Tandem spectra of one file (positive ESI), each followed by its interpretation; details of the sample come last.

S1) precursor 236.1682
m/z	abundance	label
55.055	7	C4H7+
57.070	2	C4H9+
67.055	1
69.070	10	C5H9+
79.055	2	C6H7+
81.001	6	CH5O2S+
81.070	2	C6H9+
83.086	26	C6H11+
84.081	1	C5H10N+
91.054	1	C7H7+
97.101	14	C7H13+
109.065	1	C7H9O+
119.086	2	C9H11+
133.101	2
171.118	1
190.053	1
219.102	1
219.139	2
236.168	100	precursor
-> Ion formula C11H26NO2S+; adduct and structure open. Elutes at 2.8 min.

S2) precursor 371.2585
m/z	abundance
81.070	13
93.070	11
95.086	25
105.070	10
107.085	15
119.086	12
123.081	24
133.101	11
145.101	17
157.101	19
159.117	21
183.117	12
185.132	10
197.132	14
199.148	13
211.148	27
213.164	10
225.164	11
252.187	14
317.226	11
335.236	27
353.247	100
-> No confident match or formula. Elutes at 3.7 min.

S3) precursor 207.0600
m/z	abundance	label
67.055	16	C5H7+
95.049	9	C6H7O+
125.015	100	C7H6Cl+ (loss of C5H6O)
126.019	3
137.015	2
138.994	19	C7H4ClO+ (loss of C5H8)
141.010	6	C7H6ClO+ (loss of C5H6)
143.085	2
144.094	2
151.031	7	C9H8Cl+ (loss of C3H4O)
153.070	5	C12H9+ (loss of H3ClO)
154.078	5
163.031	12	C10H8Cl+ (loss of C2H4O)
165.010	10	C9H6ClO+ (loss of C3H6)
165.047	3
179.062	44	C11H12Cl+ (loss of CO)
180.066	2
189.046	9	C12H10Cl+ (loss of H2O)
207.057	75	precursor
-> Ion formula C12H12ClO+; adduct and structure open. Likely class: Benzene and substituted derivatives. Elutes at 2.5 min.

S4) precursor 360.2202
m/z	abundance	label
67.055	24	C5H7+
81.070	45	C6H9+
95.086	60	C7H11+
107.086	21	C8H11+
109.101	37	C8H13+
119.086	19	C9H11+
121.101	27	C9H13+
131.085	25	C10H11+
133.101	18	C10H13+
145.101	29	C11H13+
149.096	24	C10H13O+
163.112	21	C11H15O+
187.148	27	C14H19+
201.163	32	C15H21+
211.148	34	C16H19+
223.170	23	C14H23O2+
229.159	34	C16H21O+
237.185	37	C15H25O2+
247.169	100	C16H23O2+
279.141	25	C16H23O2S+ (loss of C2H11NO2)
325.184	19	C18H29O3S+ (loss of H2O + NH3)
343.194	49	C18H31O4S+ (loss of NH3)
-> Ion formula probably C18H34NO4S+. Elutes at 4.3 min.

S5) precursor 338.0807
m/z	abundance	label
55.055	4
56.050	8	C3H6N+
58.029	3
58.066	17	C3H8N+
83.061	57	C4H7N2+
84.081	4	C5H10N+
101.071	100	C4H9N2O+
120.080	2
127.050	32	C5H7N2O2+
137.046	13
148.076	2
149.060	2
153.001	20	C7H5O2S+
168.996	12	C7H5O3S+
182.026	3
210.022	46	C9H8NO3S+
220.134	8
239.094	5
256.028	17	C10H10NO5S+ (loss of C4H6N2)
257.106	3
320.070	34	C14H14N3O4S+ (loss of H2O)
338.079	73	precursor
-> C14H16N3O5S+; most likely C14H15N3O5S as [M+H]+. No structure assigned. Likely class: Benzothiazines. Elutes at 3.1 min.

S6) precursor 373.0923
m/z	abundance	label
130.042	18	C9H6O+•
131.049	50	C9H7O+
137.060	15	C8H9O2+
147.044	22	C9H7O2+
148.052	26	C9H8O2+•
149.023	6	C8H5O3+
149.059	16	C9H9O2+
161.023	11	C9H5O3+
161.060	15	C10H9O2+
162.068	100	C10H10O2+•
163.075	20	C10H11O2+
165.018	25	C8H5O4+
179.034	5	C9H7O4+
193.013	67	C9H5O5+
195.029	12	C9H7O5+
207.029	46	C10H7O5+
209.045	24	C10H9O5+
249.056	5	C16H9O3+
323.055	58	C18H11O6+ (loss of CH6O2)
343.082	23	C18H15O7+ (loss of CH2O)
355.082	15	C19H15O7+ (loss of H2O)
373.092	61	precursor
-> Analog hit: Cleomiscosin A | COc1cc(C2Oc3c(OC)cc4ccc(=O)oc4c3OC2CO)ccc1O | [M+H]+ | delta -14.0157 | -CH2. Ion C19H17O8+, neutral C19H16O8. Treat the relationship as a lead only. Elutes at 3.4 min.

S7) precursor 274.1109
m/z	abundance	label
67.055	22	C5H7+
70.066	20
81.070	7	C6H9+
84.081	9
91.054	71	C7H7+
93.070	20	C7H9+
105.070	100	C8H9+
119.049	50	C8H7O+
121.029	7	C7H5O2+
133.064	47	C9H9O+
135.080	11	C9H11O+
137.060	33	C8H9O2+
151.075	66	C9H11O2+
161.060	11	C10H9O2+
179.070	68	C10H11O3+ (loss of C2H9NOS)
197.081	57	C10H13O4+ (loss of C2H7NS)
202.061	11
209.117	11	C12H17O3+ (loss of H3NOS)
228.160	9
246.051	19
256.191	10
257.084	35	C12H17O4S+ (loss of NH3)
-> Ion formula probably C12H20NO4S+. Elutes at 2.3 min.

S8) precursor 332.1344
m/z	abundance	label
60.045	9	C2H6NO+
69.034	10	C4H5O+
82.065	16	C5H8N+
83.049	56	C5H7O+
84.045	22	C4H6NO+
85.029	61	C4H5O2+
86.097	21	C5H12N+
98.060	21	C5H8NO+
110.060	38	C6H8NO+
111.044	100	C6H7O2+
126.056	25	C6H8NO2+
127.039	34	C6H7O3+
128.071	46	C6H10NO2+
130.087	9	C6H12NO2+
144.066	67	C6H10NO3+
145.050	16	C6H9O4+
170.082	19	C8H12NO3+
173.129	37
254.102	38	C12H16NO5+ (loss of C2H6O3)
272.112	58	C12H18NO6+ (loss of C2H4O2)
314.124	26	C14H20NO7+ (loss of H2O)
332.133	80	precursor
-> Ion formula C14H22NO8+; adduct and structure open. Elutes at 2.8 min.

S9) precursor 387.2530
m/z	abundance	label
67.054	15	C5H7+
81.070	15	C6H9+
93.070	15	C7H9+
95.085	28	C7H11+
105.070	11	C8H9+
107.085	28	C8H11+
109.101	11	C8H13+
119.086	14	C9H11+
121.101	34	C9H13+
133.101	16	C10H13+
145.101	27	C11H13+
147.117	28	C11H15+
157.102	24	C12H13+
159.117	15	C12H15+
209.132	28	C16H17+
213.164	32	C16H21+
230.121	13
243.137	11	C16H19O2+
333.221	38	C24H29O+ (loss of 3 H2O)
351.233	66	C24H31O2+ (loss of 2 H2O)
369.242	60	C24H33O3+ (loss of H2O)
387.255	100	precursor
-> C24H34O4, [M+H]+: Bufalin or an isomer (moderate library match). C1CC2C(CCC3(C)C(c4ccc(=O)oc4)CCC23O)C2(C)CCC(O)CC12. Compound class: Lipids and lipid-like molecules > Steroids and steroid derivatives. Elutes at 4.1 min.

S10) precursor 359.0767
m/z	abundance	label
70.065	2
84.081	2
86.097	5
119.049	8	C8H7O+
130.042	15	C9H6O+•
131.049	23	C9H7O+
135.044	2
136.052	8
137.023	2
147.044	45	C9H7O2+
148.052	100	C9H8O2+•
149.060	39	C9H9O2+
165.018	42	C8H5O4+
193.013	100	C9H5O5+
194.019	7
195.029	61	C9H7O5+
323.056	13	C18H11O6+ (loss of 2 H2O)
329.065	8	C17H13O7+ (loss of CH2O)
341.065	14	C18H13O7+ (loss of H2O)
359.076	23	precursor
-> C18H15O8+; most likely C18H14O8 as [M+H]+. No structure assigned. Likely class: Coumarinolignans. Elutes at 3.1 min.
Ranked candidates for C18H14O8 [M+H]+: 0.06 O=c1ccc2cc3c(c(O)c2o1)OC(CO)C(c1ccc(O)c(O)c1)O3 (in silico) | 0.06 O=c1ccc2cc(O)c3c(c2o1)OC(CO)C(c1ccc(O)c(O)c1)O3 (in silico) | 0.88 not listed

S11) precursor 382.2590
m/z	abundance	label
74.060	2	C3H8NO+
82.065	2	C5H8N+
84.081	2	C5H10N+
91.054	8	C7H7+
94.065	6	C6H8N+
95.086	2	C7H11+
105.070	4	C8H9+
116.071	2	C5H10NO2+
117.070	2	C9H9+
121.065	4	C8H9O+
133.065	2	C9H9O+
208.170	2	C13H22NO+
212.165	4	C12H22NO2+
226.180	3	C13H24NO2+
230.175	8	C12H24NO3+
242.174	2	C13H24NO3+
244.191	10	C13H26NO3+
310.216	3	C21H28NO+ (loss of H8O4)
328.227	6	C21H30NO2+ (loss of 3 H2O)
346.238	9	C21H32NO3+ (loss of 2 H2O)
364.249	14	C21H34NO4+ (loss of H2O)
382.259	100	precursor
-> C21H36NO5+; most likely C21H35NO5 as [M+H]+. No structure assigned. Elutes at 2.7 min.

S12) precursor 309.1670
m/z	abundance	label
67.054	2	C5H7+
69.070	4	C5H9+
71.086	3	C5H11+
81.070	11	C6H9+
83.085	2	C6H11+
93.070	2	C7H9+
95.049	3	C6H7O+
95.086	7	C7H11+
99.081	3	C6H11O+
105.070	4	C8H9+
109.065	4	C7H9O+
109.101	3	C8H13+
119.085	6	C9H11+
123.080	4	C8H11O+
126.091	7
131.085	2	C10H11+
133.101	4	C10H13+
135.117	2	C10H15+
144.080	10
247.167	46	C14H24NaO2+ (loss of CH2O3)
291.195	2
309.166	100	precursor
-> C15H26NaO5+; most likely C15H26O5 as [M+Na]+. No structure assigned. Elutes at 4.2 min.

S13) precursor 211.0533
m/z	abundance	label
59.948	3
81.070	3	C6H9+
84.081	4
97.065	4	C6H9O+
124.076	23	C7H10NO+ (loss of C2HNOS)
152.071	33	C8H10NO2+ (loss of CHNS)
169.032	19	C8H9O2S+ (loss of CH2N2)
177.066	4	C9H9N2O2+ (loss of H2S)
182.081	6
183.059	6	C8H11N2OS+ (loss of CO)
184.097	14
211.053	100	precursor
-> Ion formula probably C9H11N2O2S+. Elutes at 1.0 min.
Ranked candidates for C9H10N2O2S [M+H]+: 0.14 5-cyclopentylidene-2-sulfanylidene-1,3-diazinane-4,6-dione, O=C1NC(=S)NC(=O)C1=C1CCCC1 | 0.07 3-sulfanylidene-2,4-diazaspiro[5.5]undec-9-ene-1,5-dione, O=C1NC(=S)NC(=O)C12CC=CCC2 | 0.03 CC=C(C)C=C1C(=O)NC(=S)NC1=O | 0.03 Cc1c(O)c(C)c2nc(N)sc2c1O (in silico) | 0.73 not listed

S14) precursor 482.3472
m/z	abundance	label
81.070	4	C6H9+
93.070	5	C7H9+
95.086	13	C7H11+
104.107	5
107.085	6	C8H11+
109.101	5	C8H13+
117.070	4
119.085	6	C9H11+
133.101	4	C10H13+
145.101	8	C11H13+
147.118	5	C11H15+
159.117	7	C12H15+
171.118	4	C13H15+
173.133	4	C13H17+
201.163	4	C15H21+
269.190	5
287.351	4
340.097	4
393.280	13	C27H37O2+ (loss of H11NO4)
411.291	21	C27H39O3+ (loss of H9NO3)
429.301	100	C27H41O4+ (loss of 2 H2O + NH3)
430.304	4
-> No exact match. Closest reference: trihydroxycholestanoic acid, CC(CCCC(C)C1CCC2C3C(O)CC4CC(O)CCC4(C)C3CC(O)C12C)C(=O)O ([M+NH4]+ 468.3684), shifted by +13.9793 (+O -H2). Formula C27H44O6, [M+NH4]+. The formula is firmer than the structure. Elutes at 4.3 min.

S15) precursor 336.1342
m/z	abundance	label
70.065	27	C4H8N+
84.081	7	C5H10N+
86.060	3
86.097	3
112.087	11	C5H10N3+
130.065	24	C9H8N+
132.045	15	C8H6NO+
136.062	8
158.060	2
158.084	3
170.060	8	C11H8NO+
188.071	2
203.082	17	C11H11N2O2+
247.087	100	C16H11N2O+ (loss of C3H7NO2)
248.090	9
257.108	3
273.102	17	C18H13N2O+ (loss of CH5NO2)
290.129	8	C18H16N3O+ (loss of CH2O2)
301.097	13	C19H13N2O2+ (loss of H2O + NH3)
319.107	19	C19H15N2O3+ (loss of NH3)
336.136	12	precursor
-> C19H18N3O3+; most likely C19H17N3O3 as [M+H]+. No structure assigned. Elutes at 2.8 min.

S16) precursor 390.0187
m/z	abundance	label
81.070	11	C6H9+
93.070	5	C7H9+
95.086	19
104.070	25
107.086	9	C8H11+
109.101	5
119.085	5	C9H11+
121.101	5
133.101	9
153.009	100	C4H6N2NaOS+
157.102	11	C12H13+
159.117	10
175.112	12
185.133	5
259.999	60	C10H7NNaO4S+
278.009	18	C10H9NNaO5S+
335.236	12
353.247	45
354.252	13
371.259	32
372.263	15
390.020	18	precursor
-> C14H13N3NaO5S2+; most likely C14H13N3O5S2 as [M+Na]+. No structure assigned. Likely class: Benzothiazines. Elutes at 4.0 min.
Ranked candidates for C14H13N3O5S2 [M+Na]+: 0.48 5'-hydroxymethyl-5'-desmethylmeloxicam, CN1C(C(=O)Nc2ncc(CO)s2)=C(O)c2ccccc2S1(=O)=O | 0.07 Cc1cnc(N(O)C(=O)C2=C(O)c3ccccc3S(=O)(=O)N2C)s1 | 0.03 Cc1cnc(NOC(=O)C2=C(O)c3ccccc3S(=O)(=O)N2C)s1 | 0.42 not listed

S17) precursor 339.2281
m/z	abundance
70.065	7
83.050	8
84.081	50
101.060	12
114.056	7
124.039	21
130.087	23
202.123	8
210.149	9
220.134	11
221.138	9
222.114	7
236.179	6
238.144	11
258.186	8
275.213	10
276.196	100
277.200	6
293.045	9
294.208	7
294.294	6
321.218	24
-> Unknown. Elutes at 2.5 min.

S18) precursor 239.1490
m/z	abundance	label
72.081	9
84.081	2
89.060	100	C4H9O2+
133.086	23	C6H13O3+
138.054	2
150.064	3
221.137	17	C10H21O5+ (loss of H2O)
-> Ion formula C10H23O6+; adduct and structure open. Likely class: Organooxygen compounds. Elutes at 0.8 min.

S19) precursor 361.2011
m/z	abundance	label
95.085	4	C7H11+
97.065	7	C6H9O+
107.086	5	C8H11+
119.085	7	C9H11+
121.065	8	C8H9O+
133.101	4	C10H13+
143.086	5	C11H11+
145.101	5	C11H13+
147.080	6	C10H11O+
149.096	8	C10H13O+
151.075	7	C9H11O2+
155.085	5	C12H11+
161.096	11	C11H13O+
163.112	8	C11H15O+
173.096	18	C12H13O+
189.091	5	C12H13O2+
191.106	5	C12H15O2+
207.102	4	C12H15O3+
279.173	5	C20H23O+ (loss of CH6O4)
317.175	5	C19H25O4+ (loss of C2H4O)
343.191	9	C21H27O4+ (loss of H2O)
361.201	100	precursor
-> Ion formula C21H29O5+; adduct and structure open. Elutes at 4.0 min.

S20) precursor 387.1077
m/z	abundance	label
119.049	7	C8H7O+
131.049	43	C9H7O+
137.060	18	C8H9O2+
147.044	13	C9H7O2+
149.060	11	C9H9O2+
150.068	21	C9H10O2+•
161.023	7	C9H5O3+
162.068	21	C10H10O2+•
163.039	8	C9H7O3+
163.076	12	C10H11O2+
179.034	15	C9H7O4+
180.077	6	C10H12O3+•
207.029	52	C10H7O5+
209.044	24	C10H9O5+
221.045	9	C11H9O5+
233.044	15	C12H9O5+
245.044	10	C13H9O5+
263.055	31	C13H11O6+
337.072	8	C19H13O6+ (loss of CH6O2)
351.232	11
369.242	11
387.107	100	precursor
-> Cleomiscosin A, COc1cc(C2Oc3c(OC)cc4ccc(=O)oc4c3OC2CO)ccc1O or a close isomer (C20H18O8, [M+H]+). Elutes at 3.8 min.
Ranked candidates for C20H18O8 [M+H]+: 0.13 Cleomiscosin B, COc1cc(C2Oc3c(c(OC)cc4ccc(=O)oc34)OC2CO)ccc1O | 0.12 Cleomiscosin A, COc1cc(C2Oc3c(OC)cc4ccc(=O)oc4c3OC2CO)ccc1O | 0.75 not listed

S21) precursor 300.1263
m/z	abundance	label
67.055	17	C5H7+
81.070	21	C6H9+
84.081	37
86.096	34
91.054	30	C7H7+
93.070	37	C7H9+
105.070	18	C8H9+
107.049	34	C7H7O+
107.086	19	C8H11+
117.070	80	C9H9+
123.044	32	C7H7O2+
131.086	98	C10H11+
135.080	17	C9H11O+
145.065	100	C10H9O+
157.101	19	C12H13+
159.081	85	C11H11O+
159.117	42	C12H15+
173.130	39
187.075	40	C12H11O2+
223.097	50	C12H15O4+ (loss of C2H7NS)
253.196	70
283.099	71	C14H19O4S+ (loss of NH3)
-> Ion formula C14H22NO4S+; adduct and structure open. Elutes at 3.1 min.

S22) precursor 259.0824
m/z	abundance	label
60.968	1
138.056	1	C7H8NO2+
152.016	1
170.071	1	C10H8N3+ (loss of C2H3NO3)
188.082	15	C10H10N3O+ (loss of C2HNO2)
214.061	4	C11H8N3O2+ (loss of CH3NO)
214.126	4
216.077	4	C11H10N3O2+ (loss of HNCO)
232.072	17	C11H10N3O3+ (loss of HCN)
234.087	1
259.082	100	precursor
-> C12H11N4O3+; most likely C12H10N4O3 as [M+H]+. No structure assigned. Likely class: Pteridines and derivatives. Elutes at 2.4 min.
Ranked candidates for C12H10N4O3 [M+H]+: 0.10 8-methoxy-7-methyl-1H-benzo[g]pteridine-2,4-dione, COc1cc2nc3[nH]c(=O)[nH]c(=O)c3nc2cc1C | 0.07 11-hydroxylumichrome, Cc1cc2nc3[nH]c(=O)[nH]c(=O)c3nc2cc1CO | 0.83 not listed

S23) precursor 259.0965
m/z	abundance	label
107.049	15	C7H7O+
139.039	100	C7H7O3+
153.055	10	C8H9O3+
259.097	12	precursor
-> Level 3: related to the [M+H]+ ion of Afzelechin, Oc1ccc(C2Oc3cc(O)cc(O)c3CC2O)cc1, with -O (-15.9949 Da). Likely C15H14O4, observed as [M+H]+. Treat the relationship as a lead only. Elutes at 3.5 min.

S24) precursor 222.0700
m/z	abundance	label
52.940	3
98.089	3
119.049	4
141.070	7	C11H9+ (loss of CH4ClNO)
142.077	32	C11H10+•
163.076	5
169.066	4
170.072	8
176.981	4
177.047	71	C11H10Cl+ (loss of CH3NO)
199.997	4
204.058	4
205.042	100	C12H10ClO+ (loss of NH3)
222.068	14	precursor
-> Ion formula C12H13ClNO+; adduct and structure open. Elutes at 1.9 min.

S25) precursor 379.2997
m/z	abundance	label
67.055	10	C5H7+
81.070	24	C6H9+
93.070	8	C7H9+
95.086	25	C7H11+
107.085	10	C8H11+
109.101	22	C8H13+
121.101	10	C9H13+
133.101	14	C10H13+
139.050	7
145.101	17	C11H13+
157.101	18	C12H13+
159.117	19	C12H15+
173.133	17	C13H17+
183.117	8	C14H15+
195.117	8	C15H15+
197.132	9	C15H17+
199.149	10	C15H19+
267.174	8	C19H23O+
297.220	8	C21H29O+ (loss of C6H10)
361.240	9
361.288	15	C27H37+ (loss of H2O)
379.300	100	precursor
-> Ion formula C27H39O+; adduct and structure open. Likely class: Steroids and steroid derivatives. Elutes at 4.3 min.

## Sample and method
Sample origin: Mus musculus
Instrument: Q Exactive
Study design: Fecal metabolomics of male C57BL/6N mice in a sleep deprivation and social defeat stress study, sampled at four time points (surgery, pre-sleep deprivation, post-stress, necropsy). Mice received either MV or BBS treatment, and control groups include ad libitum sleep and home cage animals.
Extract: methanol-water (1:1)
Method: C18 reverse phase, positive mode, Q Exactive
Strain: C57BL/6N
Material: stool
Latitude and longitude as deposited: 42.06 N, 87.67 W
Treatment: MV
Time: surgery
Sleep: sleep deprivation
Dataset: ONR Primary - Stool
